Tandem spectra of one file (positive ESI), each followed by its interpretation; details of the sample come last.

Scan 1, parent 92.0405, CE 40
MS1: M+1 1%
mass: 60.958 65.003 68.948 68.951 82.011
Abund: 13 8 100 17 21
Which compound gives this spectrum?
Unknown. Observed at 0.7 min.

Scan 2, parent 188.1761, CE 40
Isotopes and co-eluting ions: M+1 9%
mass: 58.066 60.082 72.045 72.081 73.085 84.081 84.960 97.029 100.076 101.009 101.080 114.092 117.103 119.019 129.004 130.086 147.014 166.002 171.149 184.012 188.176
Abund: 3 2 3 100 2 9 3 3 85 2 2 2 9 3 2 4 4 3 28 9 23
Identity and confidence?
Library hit: N1-Acetylspermidine; C9H21N3O; [M+H]+; CC(=O)NCCCNCCCCN. (Organic acids and derivatives > Carboximidic acids and derivatives). Observed at 0.7 min.
Annotated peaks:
188.176 C9H22N3O+ precursor
171.149 C9H19N2O+ (loss of NH3)
117.103 C5H13N2O+ (*NCCCNC(C)=O)
114.092 C6H12NO+ (loss of C3H10N2)
100.076 C5H10NO+ (*CCCNC(C)=O)
84.081 C5H10N+ (loss of C4H12N2O)
72.081 C4H10N+ (*CCCCN)
72.045 C3H6NO+ (loss of C6H16N2)
58.066 C3H8N+ (loss of C6H14N2O)

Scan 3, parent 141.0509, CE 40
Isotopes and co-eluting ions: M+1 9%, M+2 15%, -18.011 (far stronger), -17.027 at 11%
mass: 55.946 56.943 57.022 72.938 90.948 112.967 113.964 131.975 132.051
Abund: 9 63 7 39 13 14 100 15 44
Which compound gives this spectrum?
Unknown. Observed at 0.6 min.

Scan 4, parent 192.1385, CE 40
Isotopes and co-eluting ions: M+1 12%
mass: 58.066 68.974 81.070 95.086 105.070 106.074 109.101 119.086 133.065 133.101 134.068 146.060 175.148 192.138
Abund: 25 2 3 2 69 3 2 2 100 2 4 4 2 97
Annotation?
Composition C12H18NO+; not identified further. Observed at 0.3 min.
Annotated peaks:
192.138 C12H18NO+ precursor
133.065 C9H9O+ (loss of C3H9N)
105.070 C8H9+ (loss of C4H9NO)
58.066 C3H8N+ (loss of C9H10O)

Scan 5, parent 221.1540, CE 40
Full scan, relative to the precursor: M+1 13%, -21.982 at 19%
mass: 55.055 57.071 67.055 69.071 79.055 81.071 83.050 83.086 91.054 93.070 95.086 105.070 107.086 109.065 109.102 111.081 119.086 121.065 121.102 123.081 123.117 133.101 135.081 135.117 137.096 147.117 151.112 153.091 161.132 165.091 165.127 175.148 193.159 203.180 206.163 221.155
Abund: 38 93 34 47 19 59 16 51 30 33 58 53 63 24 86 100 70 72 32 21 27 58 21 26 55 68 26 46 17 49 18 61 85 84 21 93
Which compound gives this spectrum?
Composition C14H21O2+; not identified further. Observed at 0.0 min.
Annotated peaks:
221.155 C14H21O2+ precursor
193.159 C13H21O+ (loss of CO)
175.148 C13H19+ (loss of CH2O2)
165.127 C11H17O+ (loss of C3H4O)
165.091 C10H13O2+ (loss of C4H8)
161.132 C12H17+ (loss of C2H4O2)
153.091 C9H13O2+ (loss of C5H8)
151.112 C10H15O+ (loss of C4H6O)
147.117 C11H15+ (loss of C3H6O2)
137.096 C9H13O+ (loss of C5H8O)
135.117 C10H15+ (loss of C4H6O2)
135.081 C9H11O+ (loss of C5H10O)
133.101 C10H13+ (loss of C4H8O2)
123.117 C9H15+ (loss of C5H6O2)
123.081 C8H11O+ (loss of C6H10O)
121.102 C9H13+ (loss of C5H8O2)
121.065 C8H9O+ (loss of C6H12O)
119.086 C9H11+ (loss of C5H10O2)
111.081 C7H11O+ (loss of C7H10O)
109.102 C8H13+ (loss of C6H8O2)
109.065 C7H9O+ (loss of C7H12O)
107.086 C8H11+ (loss of C6H10O2)
105.070 C8H9+ (loss of C6H12O2)
95.086 C7H11+ (loss of C7H10O2)
93.070 C7H9+ (loss of C7H12O2)
91.054 C7H7+ (loss of C7H14O2)
83.086 C6H11+ (loss of C8H10O2)
83.050 C5H7O+ (loss of C9H14O)
81.071 C6H9+ (loss of C8H12O2)
79.055 C6H7+ (loss of C8H14O2)
69.071 C5H9+ (loss of C9H12O2)
67.055 C5H7+ (loss of C9H14O2)
57.071 C4H9+ (loss of C10H12O2)
55.055 C4H7+ (loss of C10H14O2)

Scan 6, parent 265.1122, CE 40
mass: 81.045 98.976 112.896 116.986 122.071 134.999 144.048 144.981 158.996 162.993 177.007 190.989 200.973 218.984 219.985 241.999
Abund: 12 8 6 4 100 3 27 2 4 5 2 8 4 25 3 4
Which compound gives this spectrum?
Composition C12H17N4OS+; not identified further. Class: Diazines. Observed at 0.7 min.
Annotated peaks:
144.048 C6H10NOS+ (loss of C6H7N3)
122.071 C6H8N3+ (loss of C6H9NOS)
81.045 C4H5N2+ (loss of C8H12N2OS)

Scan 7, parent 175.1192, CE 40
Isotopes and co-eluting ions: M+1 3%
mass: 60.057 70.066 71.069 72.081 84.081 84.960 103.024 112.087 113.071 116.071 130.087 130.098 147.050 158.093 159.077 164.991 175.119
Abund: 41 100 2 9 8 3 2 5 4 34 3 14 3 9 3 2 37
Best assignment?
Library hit: Arginine; C6H14N4O2; [M+H]+; N=C(N)NCCCC(N)C(=O)O. (Organic acids and derivatives > Carboxylic acids and derivatives). Observed at 0.7 min.
Annotated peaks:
175.119 C6H15N4O2+ precursor
158.093 C6H12N3O2+ (loss of NH3)
130.098 C5H12N3O+ (loss of CH3NO)
116.071 C5H10NO2+ (*CCCC(N)C(=O)O)
112.087 C5H10N3+ (loss of CH5NO2)
72.081 C4H10N+ (loss of C2H5N3O2)
70.066 C4H8N+ (loss of C2H7N3O2)

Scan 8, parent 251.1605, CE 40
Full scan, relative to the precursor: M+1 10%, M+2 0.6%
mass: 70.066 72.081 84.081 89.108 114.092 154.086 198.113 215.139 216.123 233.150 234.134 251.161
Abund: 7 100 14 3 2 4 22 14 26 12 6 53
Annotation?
Ion C10H23N2O5+, likely [M+H]+ of C10H22N2O5; structure open. Class: Organooxygen compounds. Observed at 0.7 min.
Annotated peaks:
251.161 C10H23N2O5+ precursor
234.134 C10H20NO5+ (loss of NH3)
233.150 C10H21N2O4+ (loss of H2O)
216.123 C10H18NO4+ (loss of H2O + NH3)
198.113 C10H16NO3+ (loss of 2 H2O + NH3)
84.081 C5H10N+ (loss of C5H13NO5)
72.081 C4H10N+ (loss of C6H13NO5)
70.066 C4H8N+ (loss of C6H15NO5)
Candidates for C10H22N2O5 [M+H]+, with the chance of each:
NCCCCNCC(=O)C(O)C(O)C(O)CO (in silico), p=5%
NCCCCNC1C(O)OC(CO)C(O)C1O (in silico), p=4%
NCCCCNCC1(O)OC(CO)C(O)C1O (in silico), p=4%
NCCCCNC(C=O)C(O)C(O)C(O)CO (in silico), p=3%
something else, p=84%

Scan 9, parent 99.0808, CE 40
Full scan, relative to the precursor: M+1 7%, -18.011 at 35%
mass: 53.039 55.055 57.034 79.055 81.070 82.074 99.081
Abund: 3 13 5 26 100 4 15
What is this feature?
Ion C6H11O+, likely [M+H]+ of C6H10O; structure open. Observed at 0.0 min.
Annotated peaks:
99.081 C6H11O+ precursor
81.070 C6H9+ (loss of H2O)
57.034 C3H5O+ (loss of C3H6)
55.055 C4H7+ (loss of C2H4O)
Candidates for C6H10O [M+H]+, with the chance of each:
Cyclohexanone, O=C1CCCCC1, p=18%
3-methylcyclopentanone, CC1CCC(=O)C1, p=8%
4-hexen-3-one, CC=CC(=O)CC, p=7%
something else, p=67%

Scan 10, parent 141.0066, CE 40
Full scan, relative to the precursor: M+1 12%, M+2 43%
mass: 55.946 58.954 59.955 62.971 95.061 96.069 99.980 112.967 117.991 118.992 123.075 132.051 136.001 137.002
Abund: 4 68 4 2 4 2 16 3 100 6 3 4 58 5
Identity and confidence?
Unassigned. Observed at 0.7 min.

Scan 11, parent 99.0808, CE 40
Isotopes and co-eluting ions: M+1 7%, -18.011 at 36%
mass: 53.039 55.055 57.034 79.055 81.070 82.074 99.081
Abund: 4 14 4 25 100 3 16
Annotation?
Composition C6H11O+; not identified further. Observed at 0.4 min.
Annotated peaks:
99.081 C6H11O+ precursor
81.070 C6H9+ (loss of H2O)
57.034 C3H5O+ (loss of C3H6)
55.055 C4H7+ (loss of C2H4O)

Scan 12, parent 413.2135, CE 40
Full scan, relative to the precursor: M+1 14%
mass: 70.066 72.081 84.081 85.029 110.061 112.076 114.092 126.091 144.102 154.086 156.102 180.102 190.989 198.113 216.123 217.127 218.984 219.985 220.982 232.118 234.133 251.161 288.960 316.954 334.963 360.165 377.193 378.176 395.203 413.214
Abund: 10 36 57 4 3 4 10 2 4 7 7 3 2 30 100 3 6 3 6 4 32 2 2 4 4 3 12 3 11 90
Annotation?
Ion C16H33N2O10+, likely [M+H]+ of C16H32N2O10; structure open. Class: Organooxygen compounds. Observed at 0.7 min.
Annotated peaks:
413.214 C16H33N2O10+ precursor
395.203 C16H31N2O9+ (loss of H2O)
377.193 C16H29N2O8+ (loss of 2 H2O)
234.133 C10H20NO5+ (loss of C6H13NO5)
232.118 C10H18NO5+ (loss of C6H15NO5)
216.123 C10H18NO4+ (loss of C6H15NO6)
198.113 C10H16NO3+
156.102 C8H14NO2+
154.086 C8H12NO2+
144.102 C7H14NO2+
114.092 C6H12NO+
112.076 C6H10NO+
84.081 C5H10N+
72.081 C4H10N+
70.066 C4H8N+

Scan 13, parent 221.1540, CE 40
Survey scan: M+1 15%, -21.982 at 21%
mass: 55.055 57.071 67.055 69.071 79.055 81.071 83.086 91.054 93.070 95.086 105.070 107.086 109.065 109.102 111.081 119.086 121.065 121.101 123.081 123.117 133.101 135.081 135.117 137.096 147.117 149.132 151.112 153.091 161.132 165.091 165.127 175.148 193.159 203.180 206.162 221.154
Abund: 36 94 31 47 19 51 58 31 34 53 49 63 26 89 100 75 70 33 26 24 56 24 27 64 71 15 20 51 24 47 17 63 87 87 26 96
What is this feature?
Composition C14H21O2+; not identified further. Observed at 0.5 min.
Annotated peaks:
221.154 C14H21O2+ precursor
193.159 C13H21O+ (loss of CO)
175.148 C13H19+ (loss of CH2O2)
165.127 C11H17O+ (loss of C3H4O)
165.091 C10H13O2+ (loss of C4H8)
161.132 C12H17+ (loss of C2H4O2)
153.091 C9H13O2+ (loss of C5H8)
151.112 C10H15O+ (loss of C4H6O)
149.132 C11H17+ (loss of C3H4O2)
147.117 C11H15+ (loss of C3H6O2)
137.096 C9H13O+ (loss of C5H8O)
135.117 C10H15+ (loss of C4H6O2)
135.081 C9H11O+ (loss of C5H10O)
133.101 C10H13+ (loss of C4H8O2)
123.117 C9H15+ (loss of C5H6O2)
123.081 C8H11O+ (loss of C6H10O)
121.101 C9H13+ (loss of C5H8O2)
121.065 C8H9O+ (loss of C6H12O)
119.086 C9H11+ (loss of C5H10O2)
111.081 C7H11O+ (loss of C7H10O)
109.102 C8H13+ (loss of C6H8O2)
109.065 C7H9O+ (loss of C7H12O)
107.086 C8H11+ (loss of C6H10O2)
105.070 C8H9+ (loss of C6H12O2)
95.086 C7H11+ (loss of C7H10O2)
93.070 C7H9+ (loss of C7H12O2)
91.054 C7H7+ (loss of C7H14O2)
83.086 C6H11+ (loss of C8H10O2)
81.071 C6H9+ (loss of C8H12O2)
79.055 C6H7+ (loss of C8H14O2)
69.071 C5H9+ (loss of C9H12O2)
67.055 C5H7+ (loss of C9H14O2)
57.071 C4H9+ (loss of C10H12O2)
55.055 C4H7+ (loss of C10H14O2)

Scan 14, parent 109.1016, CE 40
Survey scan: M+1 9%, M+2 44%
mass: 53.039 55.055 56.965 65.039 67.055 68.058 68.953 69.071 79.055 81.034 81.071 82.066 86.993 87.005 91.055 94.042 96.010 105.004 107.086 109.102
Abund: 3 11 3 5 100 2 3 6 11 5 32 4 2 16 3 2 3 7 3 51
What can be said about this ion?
Composition C8H13+; not identified further. Observed at 0.5 min.
Annotated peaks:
109.102 C8H13+ precursor
81.071 C6H9+ (loss of C2H4)
79.055 C6H7+ (loss of C2H6)
69.071 C5H9+ (loss of C3H4)
67.055 C5H7+ (loss of C3H6)
65.039 C5H5+ (loss of C3H8)
55.055 C4H7+ (loss of C4H6)

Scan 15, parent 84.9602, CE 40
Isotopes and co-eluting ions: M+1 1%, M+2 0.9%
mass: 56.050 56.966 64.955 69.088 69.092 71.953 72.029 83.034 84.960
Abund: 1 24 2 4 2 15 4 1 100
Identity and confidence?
Not annotated. Observed at 0.7 min.

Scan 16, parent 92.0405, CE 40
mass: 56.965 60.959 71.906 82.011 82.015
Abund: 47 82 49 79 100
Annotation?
Unknown. Observed at 0.6 min.

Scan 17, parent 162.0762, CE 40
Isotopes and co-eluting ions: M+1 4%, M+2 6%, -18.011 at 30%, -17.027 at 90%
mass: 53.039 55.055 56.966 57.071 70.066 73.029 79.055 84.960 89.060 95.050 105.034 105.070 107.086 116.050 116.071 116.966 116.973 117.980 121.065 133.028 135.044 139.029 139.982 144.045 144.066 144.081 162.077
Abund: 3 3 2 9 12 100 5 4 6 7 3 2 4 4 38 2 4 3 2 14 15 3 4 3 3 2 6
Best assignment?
Composition C6H12NO4+; not identified further. Observed at 0.4 min.
Annotated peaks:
162.077 C6H12NO4+ precursor
116.071 C5H10NO2+ (loss of CH2O2)
89.060 C4H9O2+ (loss of C2H3NO2)
73.029 C3H5O2+ (loss of C3H7NO2)
70.066 C4H8N+ (loss of C2H4O4)
57.071 C4H9+ (loss of C2H3NO4)

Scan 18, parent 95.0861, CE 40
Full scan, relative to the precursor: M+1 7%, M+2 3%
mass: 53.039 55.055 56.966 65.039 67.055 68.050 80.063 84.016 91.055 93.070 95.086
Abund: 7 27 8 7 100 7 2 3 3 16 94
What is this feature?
Composition C7H11+; not identified further. Observed at 0.1 min.
Annotated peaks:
95.086 C7H11+ precursor
67.055 C5H7+ (loss of C2H4)
65.039 C5H5+ (loss of C2H6)
55.055 C4H7+ (loss of C3H4)
53.039 C4H5+ (loss of C3H6)

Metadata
Species: Mus musculus
MS platform: ABI Sciex 5600 TripleTOF
Study design: Ovariectomized mice were given irisin or saline, with sham-operated mice as controls, to test effects on bone repair and gut protection. Fecal metabolomics was run on mice.
Treatment: ovariectomy plus saline injection
Material: Feces
This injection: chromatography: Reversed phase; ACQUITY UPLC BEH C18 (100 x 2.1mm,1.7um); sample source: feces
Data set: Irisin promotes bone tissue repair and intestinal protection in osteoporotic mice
